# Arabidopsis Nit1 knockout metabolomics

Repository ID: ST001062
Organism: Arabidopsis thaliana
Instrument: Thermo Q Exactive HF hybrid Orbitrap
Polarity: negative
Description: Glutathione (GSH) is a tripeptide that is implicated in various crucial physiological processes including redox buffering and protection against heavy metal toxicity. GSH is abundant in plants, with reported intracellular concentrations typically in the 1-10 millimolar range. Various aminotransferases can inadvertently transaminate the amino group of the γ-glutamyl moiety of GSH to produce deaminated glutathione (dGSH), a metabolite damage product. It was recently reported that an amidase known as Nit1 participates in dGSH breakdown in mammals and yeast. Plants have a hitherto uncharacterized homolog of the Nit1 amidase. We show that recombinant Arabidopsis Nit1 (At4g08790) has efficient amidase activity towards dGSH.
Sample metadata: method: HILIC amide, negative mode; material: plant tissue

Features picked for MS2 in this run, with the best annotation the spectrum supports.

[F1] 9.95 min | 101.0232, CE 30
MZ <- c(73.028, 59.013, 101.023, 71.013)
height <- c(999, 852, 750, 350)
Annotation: Composition C4H5O3-; not identified further.
Assigned peaks: m/z 59.013 C2H3O2- | m/z 71.013 C3H3O2- | m/z 73.028 C3H5O2- | m/z 101.023 precursor

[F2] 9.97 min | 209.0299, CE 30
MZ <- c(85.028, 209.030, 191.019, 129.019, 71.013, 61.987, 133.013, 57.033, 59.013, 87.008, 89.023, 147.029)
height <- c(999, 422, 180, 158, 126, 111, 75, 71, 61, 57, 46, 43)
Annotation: [M-H]-, C6H10O8, O=C(O)C(O)C(O)C(O)C(O)C(=O)O, Mucic acid [level 2] Regioisomers cannot be ruled out by MS2.
Assigned peaks: m/z 57.033 C3H5O- | m/z 59.013 C2H3O2- acetate or sugar cross-ring ion | m/z 71.013 C3H3O2- | m/z 85.028 C4H5O2- | m/z 87.008 C3H3O3- | m/z 89.023 C3H5O3- | m/z 129.019 C5H5O4- | m/z 133.013 C4H5O5- | m/z 147.029 C5H7O5- | m/z 191.019 C6H7O7- | m/z 209.030 precursor

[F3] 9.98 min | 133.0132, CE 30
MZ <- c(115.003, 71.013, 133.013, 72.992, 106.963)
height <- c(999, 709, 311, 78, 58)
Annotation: Composition C4H5O5-; not identified further.
Assigned peaks: m/z 71.013 C3H3O2- | m/z 72.992 C2HO3- | m/z 115.003 C4H3O4- | m/z 133.013 precursor

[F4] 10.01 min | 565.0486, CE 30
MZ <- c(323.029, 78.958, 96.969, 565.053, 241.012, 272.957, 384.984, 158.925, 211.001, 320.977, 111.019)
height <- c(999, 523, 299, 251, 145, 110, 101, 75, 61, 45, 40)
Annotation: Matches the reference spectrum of Uridine diphosphate glucose. Formula C15H24N2O17P2, ion [M-H]-, structure O=c1nc(O)ccn1C1OC(COP(=O)(O)OP(=O)(O)OC2OC(CO)C(O)C(O)C2O)C(O)C1O. Isomers are not excluded.
Assigned peaks: m/z 78.958 O3P- | m/z 96.969 H2O4P- | m/z 111.019 C4H3N2O2-

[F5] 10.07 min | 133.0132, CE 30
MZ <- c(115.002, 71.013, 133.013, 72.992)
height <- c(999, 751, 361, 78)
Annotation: Composition C4H5O5-; not identified further.
Assigned peaks: m/z 71.013 C3H3O2- | m/z 72.992 C2HO3- | m/z 115.002 C4H3O4- | m/z 133.013 precursor

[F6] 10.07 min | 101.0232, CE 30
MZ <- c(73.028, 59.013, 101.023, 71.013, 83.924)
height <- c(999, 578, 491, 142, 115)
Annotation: Composition C4H5O3-; not identified further.
Assigned peaks: m/z 59.013 C2H3O2- | m/z 71.013 C3H3O2- | m/z 73.028 C3H5O2- | m/z 101.023 precursor

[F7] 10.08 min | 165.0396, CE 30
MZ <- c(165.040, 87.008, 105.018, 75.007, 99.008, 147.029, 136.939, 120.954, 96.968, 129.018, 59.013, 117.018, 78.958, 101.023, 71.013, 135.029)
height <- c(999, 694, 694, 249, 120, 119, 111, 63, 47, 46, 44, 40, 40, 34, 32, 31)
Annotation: Tentative composition C5H9O6-.
Assigned peaks: m/z 59.013 C2H3O2- | m/z 71.013 C3H3O2- | m/z 75.007 C2H3O3- | m/z 87.008 C3H3O3- | m/z 99.008 C4H3O3- | m/z 101.023 C4H5O3- | m/z 105.018 C3H5O4- | m/z 117.018 C4H5O4- | m/z 129.018 C5H5O4- | m/z 135.029 C4H7O5- | m/z 147.029 C5H7O5- | m/z 165.040 precursor

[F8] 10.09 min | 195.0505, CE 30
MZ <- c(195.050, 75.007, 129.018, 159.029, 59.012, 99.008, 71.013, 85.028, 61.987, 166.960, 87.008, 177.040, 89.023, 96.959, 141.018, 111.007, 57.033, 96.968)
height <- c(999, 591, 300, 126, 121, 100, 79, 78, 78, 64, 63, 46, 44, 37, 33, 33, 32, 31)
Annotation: [M-H]- of C6H12O7. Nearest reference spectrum Gluconic acid, O=C(O)C(O)C(O)C(O)C(O)CO; the fit is partial, so an isomer is as likely. Compound class: Organic oxygen compounds / Organooxygen compounds.
Assigned peaks: m/z 57.033 C3H5O- | m/z 59.012 C2H3O2- | m/z 71.013 C3H3O2- | m/z 75.007 C2H3O3- | m/z 85.028 C4H5O2- | m/z 87.008 C3H3O3- | m/z 89.023 C3H5O3- | m/z 99.008 C4H3O3- | m/z 129.018 C5H5O4- | m/z 159.029 C6H7O5- | m/z 177.040 C6H9O6- | m/z 195.050 precursor

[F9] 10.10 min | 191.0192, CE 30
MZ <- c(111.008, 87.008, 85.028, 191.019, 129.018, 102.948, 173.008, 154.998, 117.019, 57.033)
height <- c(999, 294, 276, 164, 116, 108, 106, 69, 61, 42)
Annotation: Citric acid, C6H8O7, [M-H]-, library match (level 2). SMILES O=C(O)CC(O)(CC(=O)O)C(=O)O Stereochemistry is not determined.
Assigned peaks: m/z 57.033 C3H5O- | m/z 85.028 C4H5O2- | m/z 87.008 C3H3O3- | m/z 111.008 C5H3O3- | m/z 129.018 C5H5O4- | m/z 173.008 C6H5O6- | m/z 191.019 precursor

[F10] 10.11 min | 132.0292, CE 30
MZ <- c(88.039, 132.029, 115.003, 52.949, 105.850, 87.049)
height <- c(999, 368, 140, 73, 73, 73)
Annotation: C4H6NO4-; most likely C4H7NO4 as [M-H]-. No structure assigned.
Assigned peaks: m/z 88.039 C3H6NO2- | m/z 115.003 C4H3O4- | m/z 132.029 precursor
Candidates for C4H7NO4 [M-H]-, with the chance of each: 21% Aspartic acid, NC(CC(=O)O)C(=O)O | 4% Iminodiacetic acid, O=C(O)CNCC(=O)O | 75% none of these

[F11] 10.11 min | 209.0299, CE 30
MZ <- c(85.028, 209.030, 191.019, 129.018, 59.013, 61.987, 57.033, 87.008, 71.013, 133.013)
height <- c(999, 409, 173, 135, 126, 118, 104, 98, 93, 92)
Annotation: [M-H]-, C6H10O8, O=C(O)C(O)C(O)C(O)C(O)C(=O)O, Mucic acid [level 2]. (Organic oxygen compounds / Organooxygen compounds).
Assigned peaks: m/z 57.033 C3H5O- | m/z 59.013 C2H3O2- acetate or sugar cross-ring ion | m/z 71.013 C3H3O2- | m/z 85.028 C4H5O2- | m/z 87.008 C3H3O3- | m/z 129.018 C5H5O4- | m/z 133.013 C4H5O5- | m/z 191.019 C6H7O7- | m/z 209.030 precursor

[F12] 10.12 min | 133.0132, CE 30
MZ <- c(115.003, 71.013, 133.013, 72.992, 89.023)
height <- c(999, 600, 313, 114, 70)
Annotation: Composition C4H5O5-; not identified further.
Assigned peaks: m/z 71.013 C3H3O2- | m/z 72.992 C2HO3- | m/z 89.023 C3H5O3- | m/z 115.003 C4H3O4- | m/z 133.013 precursor

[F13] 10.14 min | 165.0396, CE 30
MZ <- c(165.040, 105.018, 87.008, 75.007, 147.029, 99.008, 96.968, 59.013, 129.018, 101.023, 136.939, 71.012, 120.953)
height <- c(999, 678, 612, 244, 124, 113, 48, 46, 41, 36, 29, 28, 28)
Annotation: Composition C5H9O6-; not identified further. Likely class: Organooxygen compounds.
Assigned peaks: m/z 59.013 C2H3O2- | m/z 71.012 C3H3O2- | m/z 75.007 C2H3O3- | m/z 87.008 C3H3O3- | m/z 99.008 C4H3O3- | m/z 101.023 C4H5O3- | m/z 105.018 C3H5O4- | m/z 129.018 C5H5O4- | m/z 147.029 C5H7O5- | m/z 165.040 precursor

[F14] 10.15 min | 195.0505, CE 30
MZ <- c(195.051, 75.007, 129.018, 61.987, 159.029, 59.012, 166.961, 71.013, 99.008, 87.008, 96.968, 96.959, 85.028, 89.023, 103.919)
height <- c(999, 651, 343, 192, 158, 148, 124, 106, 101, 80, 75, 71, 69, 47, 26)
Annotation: Composition C6H11O7-; not identified further. Likely class: Organooxygen compounds.
Assigned peaks: m/z 59.012 C2H3O2- | m/z 71.013 C3H3O2- | m/z 75.007 C2H3O3- | m/z 85.028 C4H5O2- | m/z 87.008 C3H3O3- | m/z 89.023 C3H5O3- | m/z 99.008 C4H3O3- | m/z 129.018 C5H5O4- | m/z 159.029 C6H7O5- | m/z 195.051 precursor

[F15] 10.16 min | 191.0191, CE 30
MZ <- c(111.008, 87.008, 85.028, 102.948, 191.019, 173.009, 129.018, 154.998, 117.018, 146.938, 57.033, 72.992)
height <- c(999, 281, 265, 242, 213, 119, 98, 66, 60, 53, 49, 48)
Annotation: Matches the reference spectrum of Citric acid. Formula C6H8O7, ion [M-H]-, structure O=C(O)CC(O)(CC(=O)O)C(=O)O. A positional isomer or stereoisomer could give the same spectrum. (Organic acids and derivatives / Carboxylic acids and derivatives) Co-elutes with F11, which gives this ion as a fragment: possibly formed in the source.
Assigned peaks: m/z 57.033 C3H5O- | m/z 85.028 C4H5O2- | m/z 87.008 C3H3O3- | m/z 111.008 C5H3O3- | m/z 129.018 C5H5O4- | m/z 173.009 C6H5O6- | m/z 191.019 precursor

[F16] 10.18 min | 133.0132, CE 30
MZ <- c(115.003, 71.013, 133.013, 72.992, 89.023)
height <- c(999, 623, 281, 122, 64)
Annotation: Composition C4H5O5-; not identified further.
Assigned peaks: m/z 71.013 C3H3O2- | m/z 72.992 C2HO3- | m/z 89.023 C3H5O3- | m/z 115.003 C4H3O4- | m/z 133.013 precursor

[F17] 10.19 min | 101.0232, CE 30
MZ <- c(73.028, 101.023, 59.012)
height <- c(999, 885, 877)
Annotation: Composition C4H5O3-; not identified further.
Assigned peaks: m/z 59.012 C2H3O2- | m/z 73.028 C3H5O2- | m/z 101.023 precursor

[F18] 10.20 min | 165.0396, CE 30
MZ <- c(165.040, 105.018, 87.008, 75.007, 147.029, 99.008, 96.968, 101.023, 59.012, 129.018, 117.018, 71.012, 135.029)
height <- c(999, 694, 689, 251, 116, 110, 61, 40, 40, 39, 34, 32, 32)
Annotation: Composition C5H9O6-; not identified further. Likely class: Organooxygen compounds.
Assigned peaks: m/z 59.012 C2H3O2- | m/z 71.012 C3H3O2- | m/z 75.007 C2H3O3- | m/z 87.008 C3H3O3- | m/z 99.008 C4H3O3- | m/z 101.023 C4H5O3- | m/z 105.018 C3H5O4- | m/z 117.018 C4H5O4- | m/z 129.018 C5H5O4- | m/z 135.029 C4H7O5- | m/z 147.029 C5H7O5- | m/z 165.040 precursor
